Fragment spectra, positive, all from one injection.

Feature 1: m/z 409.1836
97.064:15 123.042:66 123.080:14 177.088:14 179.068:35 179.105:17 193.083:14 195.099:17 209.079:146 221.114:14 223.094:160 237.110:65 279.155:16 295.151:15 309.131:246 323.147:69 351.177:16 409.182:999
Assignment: C19H30NaO8+; most likely C19H30O8 as [M+Na]+. No structure assigned. Retention 10.0 min.
Peak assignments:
409.182 = C19H30NaO8+ precursor
351.177 = C17H28NaO6+ (C2H2O2 lost)
323.147 = C15H24NaO6+ (C4H6O2 lost)
309.131 = C14H22NaO6+ (C5H8O2 lost)
295.151 = C14H24NaO5+ (C5H6O3 lost)
237.110 = C11H18NaO4+ (C8H12O4 lost)
223.094 = C10H16NaO4+ (C9H14O4 lost)
221.114 = C11H18NaO3+ (C8H12O5 lost)
209.079 = C9H14NaO4+
195.099 = C9H16NaO3+
193.083 = C9H14NaO3+
179.105 = C9H16NaO2+
179.068 = C8H12NaO3+
177.088 = C9H14NaO2+
123.042 = C5H8NaO2+
97.064 = C6H9O+

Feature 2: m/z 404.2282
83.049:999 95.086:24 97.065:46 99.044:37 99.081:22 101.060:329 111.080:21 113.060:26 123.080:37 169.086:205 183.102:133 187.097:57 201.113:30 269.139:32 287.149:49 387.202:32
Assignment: C19H34NO8+; most likely C19H30O8 as [M+NH4]+. No structure assigned. Retention 10.0 min.
Peak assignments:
287.149 = C14H23O6+ (C5H11NO2 lost)
187.097 = C9H15O4+
183.102 = C10H15O3+
169.086 = C9H13O3+
101.060 = C5H9O2+
97.065 = C6H9O+
83.049 = C5H7O+

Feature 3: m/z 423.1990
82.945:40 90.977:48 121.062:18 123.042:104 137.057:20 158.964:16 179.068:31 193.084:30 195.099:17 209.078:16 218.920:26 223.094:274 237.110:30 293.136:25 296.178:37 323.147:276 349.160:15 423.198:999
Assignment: Composition C20H32NaO8+; not identified further. Retention 10.3 min.
Peak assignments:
423.198 = C20H32NaO8+ precursor
323.147 = C15H24NaO6+ (C5H8O2 lost)
293.136 = C14H22NaO5+ (C6H10O3 lost)
237.110 = C11H18NaO4+ (C9H14O4 lost)
223.094 = C10H16NaO4+
209.078 = C9H14NaO4+
195.099 = C9H16NaO3+
193.084 = C9H14NaO3+
179.068 = C8H12NaO3+
137.057 = C6H10NaO2+
123.042 = C5H8NaO2+
121.062 = C6H10NaO+

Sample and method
Source given for the study: environmental samples
Instrument: Q Exactive
Preparation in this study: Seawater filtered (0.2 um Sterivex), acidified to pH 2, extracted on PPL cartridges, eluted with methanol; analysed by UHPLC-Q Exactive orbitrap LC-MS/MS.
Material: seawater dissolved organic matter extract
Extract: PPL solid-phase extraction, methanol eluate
Setting: dark incubation experiment
Title: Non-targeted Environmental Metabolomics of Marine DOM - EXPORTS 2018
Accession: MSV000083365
